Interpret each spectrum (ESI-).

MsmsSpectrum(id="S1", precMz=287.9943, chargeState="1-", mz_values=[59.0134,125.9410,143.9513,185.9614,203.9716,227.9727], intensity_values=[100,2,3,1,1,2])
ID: Unknown. Observed at 9.3 min. Energy setting: 35.

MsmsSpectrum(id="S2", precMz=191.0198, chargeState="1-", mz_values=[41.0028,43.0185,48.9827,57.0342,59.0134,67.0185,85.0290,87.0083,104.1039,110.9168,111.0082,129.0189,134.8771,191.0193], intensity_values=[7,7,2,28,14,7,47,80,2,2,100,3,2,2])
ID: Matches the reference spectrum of Citric acid. Formula C6H8O7, ion [M-H]-, structure O=C(O)CC(O)(CC(=O)O)C(=O)O. Isomers are not excluded. Class: Organic acids and derivatives / Carboxylic acids and derivatives. Observed at 9.2 min. Energy setting: 35.
Peaks: m/z 41.0028 C2HO-; m/z 43.0185 C2H3O-; m/z 57.0342 C3H5O-; m/z 59.0134 C2H3O2- acetate or sugar cross-ring ion; m/z 67.0185 C4H3O-; m/z 85.0290 C4H5O2-; m/z 87.0083 C3H3O3-; m/z 111.0082 C5H3O3- (loss of CH4O4); m/z 129.0189 C5H5O4- (loss of CH2O3); m/z 191.0193 C6H7O7- (precursor)

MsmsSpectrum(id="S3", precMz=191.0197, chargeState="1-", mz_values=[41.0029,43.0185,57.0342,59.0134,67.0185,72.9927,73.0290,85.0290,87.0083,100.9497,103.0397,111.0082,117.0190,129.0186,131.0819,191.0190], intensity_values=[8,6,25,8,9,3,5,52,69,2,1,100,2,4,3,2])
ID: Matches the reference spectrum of Citric acid. Formula C6H8O7, ion [M-H]-, structure O=C(O)CC(O)(CC(=O)O)C(=O)O. Isomers are not excluded. (Carboxylic acids and derivatives). Observed at 9.3 min. Energy setting: 35.
Peaks: m/z 41.0029 C2HO-; m/z 43.0185 C2H3O-; m/z 57.0342 C3H5O-; m/z 59.0134 C2H3O2- acetate or sugar cross-ring ion; m/z 67.0185 C4H3O-; m/z 85.0290 C4H5O2-; m/z 87.0083 C3H3O3-; m/z 103.0397 C4H7O3- (loss of C2O4); m/z 111.0082 C5H3O3- (loss of CH4O4); m/z 129.0186 C5H5O4- (loss of CH2O3); m/z 191.0190 C6H7O7- (precursor)

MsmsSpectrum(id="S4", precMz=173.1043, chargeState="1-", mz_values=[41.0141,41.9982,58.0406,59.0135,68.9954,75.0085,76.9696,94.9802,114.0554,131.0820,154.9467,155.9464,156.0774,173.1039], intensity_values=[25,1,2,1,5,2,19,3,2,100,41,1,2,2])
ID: Ion formula C6H13N4O2-; adduct and structure open. Likely class: Carboxylic acids and derivatives. Observed at 9.4 min. Energy setting: 35.
Peaks: m/z 131.0820 C5H11N2O2- (loss of CH2N2); m/z 173.1039 C6H13N4O2- (precursor)

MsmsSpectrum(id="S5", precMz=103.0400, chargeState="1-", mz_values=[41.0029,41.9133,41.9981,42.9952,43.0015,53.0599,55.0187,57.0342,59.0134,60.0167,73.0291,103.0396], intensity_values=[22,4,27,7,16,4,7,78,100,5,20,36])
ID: Ion formula C4H7O3-; adduct and structure open. Observed at 9.4 min. Energy setting: 35.
Peaks: m/z 41.0029 C2HO- (loss of C2H6O2); m/z 55.0187 C3H3O- (loss of CH4O2); m/z 57.0342 C3H5O- (loss of CH2O2); m/z 59.0134 C2H3O2- (loss of C2H4O); m/z 73.0291 C3H5O2- (loss of CH2O); m/z 103.0396 C4H7O3- (precursor)

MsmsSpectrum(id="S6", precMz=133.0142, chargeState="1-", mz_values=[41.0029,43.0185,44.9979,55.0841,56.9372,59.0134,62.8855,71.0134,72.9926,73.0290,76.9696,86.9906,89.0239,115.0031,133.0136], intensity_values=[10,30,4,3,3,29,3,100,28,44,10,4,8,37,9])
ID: Tentative: Malic acid (C4H6O5, [M-H]-), O=C(O)CC(O)C(=O)O, or a close isomer. Class: Organic acids and derivatives > Hydroxy acids and derivatives. Observed at 9.4 min. Energy setting: 35.
Peaks: m/z 41.0029 C2HO- (loss of C2H4O4); m/z 43.0185 C2H3O- (loss of C2H2O4); m/z 44.9979 CHO2- (loss of C3H4O3); m/z 59.0134 C2H3O2- (loss of C2H2O3); m/z 71.0134 C3H3O2- (loss of CH2O3); m/z 72.9926 C2HO3- (loss of C2H4O2); m/z 89.0239 C3H5O3- (loss of CO2); m/z 115.0031 C4H3O4- (loss of H2O); m/z 133.0136 C4H5O5- (precursor)

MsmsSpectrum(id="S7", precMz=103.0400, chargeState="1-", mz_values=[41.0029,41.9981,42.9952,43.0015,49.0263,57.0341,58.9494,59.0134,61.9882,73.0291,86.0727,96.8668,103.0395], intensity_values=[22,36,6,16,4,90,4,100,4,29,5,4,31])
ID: Ion formula C4H7O3-; adduct and structure open. Observed at 9.2 min. Energy setting: 35.
Peaks: m/z 41.0029 C2HO- (loss of C2H6O2); m/z 57.0341 C3H5O- (loss of CH2O2); m/z 59.0134 C2H3O2- (loss of C2H4O); m/z 73.0291 C3H5O2- (loss of CH2O); m/z 103.0395 C4H7O3- (precursor)

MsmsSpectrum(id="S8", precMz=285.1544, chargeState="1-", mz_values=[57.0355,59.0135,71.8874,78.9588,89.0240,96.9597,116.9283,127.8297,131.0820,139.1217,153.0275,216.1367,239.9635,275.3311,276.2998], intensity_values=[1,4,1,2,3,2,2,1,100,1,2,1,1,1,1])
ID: No annotation. Observed at 9.4 min. Energy setting: 35.

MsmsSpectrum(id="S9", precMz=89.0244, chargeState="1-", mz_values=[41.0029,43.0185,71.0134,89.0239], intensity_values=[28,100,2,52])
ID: Ion formula C3H5O3-; adduct and structure open. Observed at 9.2 min. Energy setting: 35.
Peaks: m/z 41.0029 C2HO- (loss of CH4O2); m/z 43.0185 C2H3O- (loss of CH2O2); m/z 89.0239 C3H5O3- (precursor)

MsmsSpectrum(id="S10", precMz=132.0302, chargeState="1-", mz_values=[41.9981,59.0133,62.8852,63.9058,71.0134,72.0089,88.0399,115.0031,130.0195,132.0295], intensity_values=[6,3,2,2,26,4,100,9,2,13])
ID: [M-H]- of C4H7NO4: Aspartic acid, NC(CC(=O)O)C(=O)O. Likely class: Carboxylic acids and derivatives. Observed at 9.3 min. Energy setting: 35.
Peaks: m/z 41.9981 CNO- (loss of C3H6O3); m/z 71.0134 C3H3O2- (loss of CH3NO2); m/z 72.0089 C2H2NO2- (loss of C2H4O2); m/z 88.0399 C3H6NO2- (loss of CO2); m/z 115.0031 C4H3O4- (loss of NH3); m/z 132.0295 C4H6NO4- (precursor)
Ranked candidates for C4H7NO4 [M-H]-: Aspartic acid, NC(CC(=O)O)C(=O)O (0.95); something else (0.05)

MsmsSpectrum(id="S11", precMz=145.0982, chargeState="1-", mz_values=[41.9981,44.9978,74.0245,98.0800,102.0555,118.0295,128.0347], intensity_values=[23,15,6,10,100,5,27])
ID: Ion formula C6H13N2O2-; adduct and structure open. May be an in-source fragment. Observed at 9.3 min. Energy setting: 35.
Peaks: m/z 41.9981 CNO-; m/z 44.9978 CHO2-; m/z 74.0245 C2H4NO2- (loss of C4H9N); m/z 102.0555 C4H8NO2- (loss of C2H5N)

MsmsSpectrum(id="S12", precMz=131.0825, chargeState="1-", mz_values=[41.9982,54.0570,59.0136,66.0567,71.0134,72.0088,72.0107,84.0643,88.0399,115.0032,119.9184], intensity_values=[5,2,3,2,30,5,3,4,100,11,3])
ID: Ion formula C5H11N2O2-; adduct and structure open. Likely class: Carboxylic acids and derivatives. Observed at 9.3 min. Energy setting: 35.
Peaks: m/z 41.9982 CNO- (loss of C4H11NO); m/z 71.0134 C3H3O2- (loss of C2H8N2); m/z 72.0088 C2H2NO2- (loss of C3H9N); m/z 88.0399 C3H6NO2- (loss of C2H5N)

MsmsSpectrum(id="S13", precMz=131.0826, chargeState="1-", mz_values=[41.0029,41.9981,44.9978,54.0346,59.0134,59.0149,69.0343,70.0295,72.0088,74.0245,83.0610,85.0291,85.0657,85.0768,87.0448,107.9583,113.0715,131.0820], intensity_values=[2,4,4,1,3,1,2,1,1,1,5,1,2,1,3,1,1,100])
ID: Ion formula C5H11N2O2-; adduct and structure open. Observed at 9.2 min. Energy setting: 35.
Peaks: m/z 41.0029 C2HO- (loss of C3H10N2O); m/z 41.9981 CNO- (loss of C4H11NO); m/z 44.9978 CHO2- (loss of C4H10N2); m/z 54.0346 C3H4N- (loss of C2H7NO2); m/z 59.0134 C2H3O2- (loss of C3H8N2); m/z 69.0343 C4H5O- (loss of CH6N2O); m/z 70.0295 C3H4NO- (loss of C2H7NO); m/z 72.0088 C2H2NO2- (loss of C3H9N); m/z 74.0245 C2H4NO2- (loss of C3H7N); m/z 83.0610 C4H7N2- (loss of CH4O2); m/z 85.0291 C4H5O2- (loss of CH6N2); m/z 85.0768 C4H9N2- (loss of CH2O2); m/z 87.0448 C4H7O2- (loss of CH4N2); m/z 113.0715 C5H9N2O- (loss of H2O); m/z 131.0820 C5H11N2O2- (precursor)

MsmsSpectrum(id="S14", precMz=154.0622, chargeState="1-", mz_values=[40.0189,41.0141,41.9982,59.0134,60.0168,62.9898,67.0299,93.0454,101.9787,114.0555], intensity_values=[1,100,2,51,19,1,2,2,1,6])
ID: Ion formula C6H8N3O2-; adduct and structure open. Likely class: Carboxylic acids and derivatives. Observed at 9.3 min. Energy setting: 35.
Peaks: m/z 59.0134 C2H3O2- (loss of C4H5N3); m/z 114.0555 C5H8NO2- (loss of CN2)

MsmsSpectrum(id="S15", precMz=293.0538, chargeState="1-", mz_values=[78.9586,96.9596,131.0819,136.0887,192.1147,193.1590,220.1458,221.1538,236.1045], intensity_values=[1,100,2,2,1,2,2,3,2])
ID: No annotation. Observed at 9.3 min. Energy setting: 35.

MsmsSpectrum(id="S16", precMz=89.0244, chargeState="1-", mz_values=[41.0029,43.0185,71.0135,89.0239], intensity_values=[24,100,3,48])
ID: Ion formula C3H5O3-; adduct and structure open. Observed at 9.3 min. Energy setting: 35.
Peaks: m/z 41.0029 C2HO- (loss of CH4O2); m/z 43.0185 C2H3O- (loss of CH2O2); m/z 89.0239 C3H5O3- (precursor)

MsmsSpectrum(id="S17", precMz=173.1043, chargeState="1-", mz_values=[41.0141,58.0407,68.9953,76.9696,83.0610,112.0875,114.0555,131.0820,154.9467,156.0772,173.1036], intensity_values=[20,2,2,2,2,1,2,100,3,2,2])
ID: Ion formula C6H13N4O2-; adduct and structure open. Likely class: Carboxylic acids and derivatives. Observed at 9.3 min. Energy setting: 35.
Peaks: m/z 131.0820 C5H11N2O2- (loss of CH2N2); m/z 173.1036 C6H13N4O2- (precursor)

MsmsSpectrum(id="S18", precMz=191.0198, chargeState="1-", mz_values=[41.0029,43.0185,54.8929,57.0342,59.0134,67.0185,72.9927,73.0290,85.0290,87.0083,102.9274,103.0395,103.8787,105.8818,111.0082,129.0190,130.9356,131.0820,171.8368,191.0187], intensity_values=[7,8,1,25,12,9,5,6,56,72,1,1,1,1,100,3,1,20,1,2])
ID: Neutral formula C6H8O7 ([M-H]-); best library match Citric acid, SMILES O=C(O)CC(O)(CC(=O)O)C(=O)O. A positional isomer or stereoisomer could give the same spectrum. (Organic acids and derivatives > Carboxylic acids and derivatives). Observed at 9.4 min. Energy setting: 35.
Peaks: m/z 41.0029 C2HO-; m/z 43.0185 C2H3O-; m/z 57.0342 C3H5O-; m/z 59.0134 C2H3O2- acetate or sugar cross-ring ion; m/z 67.0185 C4H3O-; m/z 85.0290 C4H5O2-; m/z 87.0083 C3H3O3-; m/z 103.0395 C4H7O3- (loss of C2O4); m/z 111.0082 C5H3O3- (loss of CH4O4); m/z 129.0190 C5H5O4- (loss of CH2O3); m/z 191.0187 C6H7O7- (precursor)

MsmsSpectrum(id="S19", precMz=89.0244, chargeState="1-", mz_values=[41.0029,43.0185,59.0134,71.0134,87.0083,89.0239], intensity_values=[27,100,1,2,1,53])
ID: Ion formula C3H5O3-; adduct and structure open. May be an in-source fragment. Observed at 9.4 min. Energy setting: 35.
Peaks: m/z 41.0029 C2HO- (loss of CH4O2); m/z 43.0185 C2H3O- (loss of CH2O2); m/z 89.0239 C3H5O3- (precursor)

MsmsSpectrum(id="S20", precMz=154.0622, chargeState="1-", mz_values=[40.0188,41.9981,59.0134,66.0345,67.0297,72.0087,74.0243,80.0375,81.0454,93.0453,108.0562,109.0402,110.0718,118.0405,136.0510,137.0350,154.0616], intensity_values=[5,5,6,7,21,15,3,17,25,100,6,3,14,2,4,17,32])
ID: Level 2: histidine | C6H9N3O2 | [M-H]- | [nH]1cncc1CC(N)C(=O)O. Compound class: Organic acids and derivatives / Carboxylic acids and derivatives. Observed at 9.3 min. Energy setting: 35.
Peaks: m/z 66.0345 C4H4N- (loss of C2H4N2O2); m/z 67.0297 C3H3N2- (loss of C3H5NO2); m/z 72.0087 C2H2NO2- (loss of C4H6N2); m/z 74.0243 C2H4NO2- glycinate; m/z 80.0375 C4H4N2-•; m/z 81.0454 C4H5N2- (loss of C2H3NO2); m/z 93.0453 C5H5N2- (loss of CH3NO2); m/z 108.0562 C5H6N3- (loss of CH2O2); m/z 109.0402 C5H5N2O- (loss of CH3NO); m/z 110.0718 C5H8N3- (loss of CO2); m/z 118.0405 C6H4N3- (loss of 2 H2O); m/z 136.0510 C6H6N3O- (loss of H2O); m/z 137.0350 C6H5N2O2- (loss of NH3); m/z 154.0616 C6H8N3O2- (precursor)

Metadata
Organism: Homo sapiens
Instrument: Thermo Orbitrap Fusion Lumos Tribrid
Preparation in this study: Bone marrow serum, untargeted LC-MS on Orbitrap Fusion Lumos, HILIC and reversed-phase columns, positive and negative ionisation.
Run details: treatment: CD19 CAR T cell therapy; material: bone marrow serum; method: HILIC negative; time: day 28 after CAR T infusion; clinical group: leukemia, long-term responder to CD19 CAR T therapy
Data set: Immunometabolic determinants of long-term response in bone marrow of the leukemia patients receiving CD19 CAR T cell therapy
